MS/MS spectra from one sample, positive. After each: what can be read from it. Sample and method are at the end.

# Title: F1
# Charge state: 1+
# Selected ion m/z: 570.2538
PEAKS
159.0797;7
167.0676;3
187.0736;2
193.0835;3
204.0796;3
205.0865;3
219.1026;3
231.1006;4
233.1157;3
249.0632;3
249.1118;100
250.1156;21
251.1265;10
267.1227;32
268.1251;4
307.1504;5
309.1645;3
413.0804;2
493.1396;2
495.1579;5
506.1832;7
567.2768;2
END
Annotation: The ion is C27H40NO12+. Class: Lignan glycosides. Estimated probability 1.00. tR 2.7 min.
Peak formulas, by exact mass: 159.0797: C11H11O+ | 231.1006: C14H15O3+ | 249.1118: C17H15NO+• | 251.1265: C14H19O4+ | 267.1227: C17H17NO2+• | 307.1504: C17H23O5+

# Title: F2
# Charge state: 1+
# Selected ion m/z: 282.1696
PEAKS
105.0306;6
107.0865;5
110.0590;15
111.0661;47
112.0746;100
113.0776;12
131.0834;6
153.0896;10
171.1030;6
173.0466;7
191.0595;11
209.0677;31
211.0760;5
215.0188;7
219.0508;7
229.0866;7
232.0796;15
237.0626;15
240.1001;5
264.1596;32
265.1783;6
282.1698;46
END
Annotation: C15H24NO4+; most likely C15H23NO4 as [M+H]+. No structure assigned. Estimated probability 0.90. tR 3.3 min.
Peak formulas, by exact mass: 110.0590: C6H8NO+ | 112.0746: C6H10NO+ | 153.0896: C9H13O2+ | 282.1698: C15H24NO4+ (precursor)

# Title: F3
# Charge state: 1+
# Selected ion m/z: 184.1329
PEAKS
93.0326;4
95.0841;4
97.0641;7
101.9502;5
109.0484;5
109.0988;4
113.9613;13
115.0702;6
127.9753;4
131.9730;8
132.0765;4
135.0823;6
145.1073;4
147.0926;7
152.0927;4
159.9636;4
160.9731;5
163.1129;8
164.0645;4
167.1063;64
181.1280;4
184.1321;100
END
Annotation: The ion is C10H18NO2+. Estimated probability 1.00. tR 3.7 min.
Peak formulas, by exact mass: 93.0326: C6H5O+ (C4H13NO lost) | 95.0841: C7H11+ (C3H7NO2 lost) | 97.0641: C6H9O+ (C4H9NO lost) | 167.1063: C10H15O2+ (NH3 lost) | 184.1321: C10H18NO2+ (precursor)

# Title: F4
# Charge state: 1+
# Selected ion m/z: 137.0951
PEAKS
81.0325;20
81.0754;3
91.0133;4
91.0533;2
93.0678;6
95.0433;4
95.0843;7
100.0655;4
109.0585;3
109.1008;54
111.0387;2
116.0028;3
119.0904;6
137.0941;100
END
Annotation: The ion is C9H13O+. Estimated probability 1.00. tR 4.2 min.
Peak formulas, by exact mass: 81.0325: C5H5O+ (C4H8 lost) | 91.0533: C7H7+ (C2H6O lost) | 95.0843: C7H11+ (C2H2O lost) | 109.1008: C8H13+ (CO lost) | 137.0941: C9H13O+ (precursor)

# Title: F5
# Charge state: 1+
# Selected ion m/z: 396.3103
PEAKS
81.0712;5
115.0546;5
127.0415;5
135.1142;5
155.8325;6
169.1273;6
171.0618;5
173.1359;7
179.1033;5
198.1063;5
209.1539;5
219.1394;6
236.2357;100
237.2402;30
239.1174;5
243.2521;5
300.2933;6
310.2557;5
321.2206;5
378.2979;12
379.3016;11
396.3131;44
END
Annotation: The ion is C23H42NO4+. Estimated probability 0.98. tR 5.0 min.
Peak formulas, by exact mass: 236.2357: C16H30N+ | 378.2979: C23H40NO3+ (H2O lost)

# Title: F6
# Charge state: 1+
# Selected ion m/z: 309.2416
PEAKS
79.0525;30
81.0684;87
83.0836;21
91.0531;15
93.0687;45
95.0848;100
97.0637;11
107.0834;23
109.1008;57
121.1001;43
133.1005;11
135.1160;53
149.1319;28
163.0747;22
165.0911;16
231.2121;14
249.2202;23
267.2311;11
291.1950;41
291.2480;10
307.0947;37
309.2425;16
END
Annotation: The ion is C19H33O3+. Estimated probability 1.00. tR 5.7 min.
Peak formulas, by exact mass: 81.0684: C6H9+ | 91.0531: C7H7+ | 93.0687: C7H9+ | 95.0848: C7H11+ | 97.0637: C6H9O+ | 109.1008: C8H13+ | 121.1001: C9H13+ | 133.1005: C10H13+ | 135.1160: C10H15+ | 149.1319: C11H17+ | 163.0747: C10H11O2+ | 249.2202: C17H29O+ (C2H4O2 lost) | 267.2311: C17H31O2+ (C2H2O lost) | 309.2425: C19H33O3+ (precursor)

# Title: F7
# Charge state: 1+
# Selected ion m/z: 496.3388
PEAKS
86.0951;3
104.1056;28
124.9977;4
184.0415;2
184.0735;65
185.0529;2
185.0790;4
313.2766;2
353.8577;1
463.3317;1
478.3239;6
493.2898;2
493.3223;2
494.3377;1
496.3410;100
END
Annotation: [M+H]+ of C24H50NO7P. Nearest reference: LPC 16:0; the fit is partial. Branching and the place of the chain on the backbone are not determined. Belongs to lysophosphatidylcholine. tR 5.8 min.
Peak formulas, by exact mass: 86.0951: C5H12N+ | 104.1056: C5H14NO+ | 184.0735: C12H10NO+ | 478.3239: C24H49NO6P+ (H2O lost) | 496.3410: C24H51NO7P+ (precursor)

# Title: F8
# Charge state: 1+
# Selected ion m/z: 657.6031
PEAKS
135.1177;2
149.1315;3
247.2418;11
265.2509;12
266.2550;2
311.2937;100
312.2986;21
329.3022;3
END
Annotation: The ion is C40H81O6+. Class: Fatty Acyls. Estimated probability 0.99. tR 7.6 min.
Peak formulas, by exact mass: 265.2509: C18H33O+ | 311.2937: C20H39O2+

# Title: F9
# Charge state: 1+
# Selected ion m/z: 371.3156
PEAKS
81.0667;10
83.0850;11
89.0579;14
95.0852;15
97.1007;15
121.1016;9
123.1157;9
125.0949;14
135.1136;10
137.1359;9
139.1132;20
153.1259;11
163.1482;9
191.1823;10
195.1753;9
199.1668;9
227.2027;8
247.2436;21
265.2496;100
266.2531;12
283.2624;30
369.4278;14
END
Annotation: C22H43O4+; most likely C22H42O4 as [M+H]+. No structure assigned. Class: Fatty Acyls. Estimated probability 0.94. tR 7.8 min.
Peak formulas, by exact mass: 83.0850: C6H11+ | 95.0852: C7H11+ | 97.1007: C7H13+ | 123.1157: C9H15+ | 125.0949: C8H13O+ | 153.1259: C10H17O+ | 199.1668: C12H23O2+ | 265.2496: C18H33O+ | 283.2624: C18H35O2+ (C4H8O2 lost)
Possible structures for C22H42O4 [M+H]+ (probability): 12-butanoyloxyoctadecanoic acid, CCCCCCC(CCCCCCCCCCC(=O)O)OC(=O)CCC (0.08) | 9-butanoyloxyoctadecanoic acid, CCCCCCCCCC(CCCCCCCC(=O)O)OC(=O)CCC (0.06) | not listed (0.86)

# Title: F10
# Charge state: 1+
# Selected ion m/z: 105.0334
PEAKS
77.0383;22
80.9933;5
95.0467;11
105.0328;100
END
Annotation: The ion is C7H5O+. Estimated probability 0.94. tR 13.0 min.
Peak formulas, by exact mass: 77.0383: C6H5+ (CO lost) | 105.0328: C7H5O+ (precursor)

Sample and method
Organism or sample type: Homo sapiens
Mass spectrometer: maXis
Study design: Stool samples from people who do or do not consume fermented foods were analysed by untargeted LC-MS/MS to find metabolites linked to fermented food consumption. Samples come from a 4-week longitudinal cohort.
Material: feces
Data set: Danone fermentation study
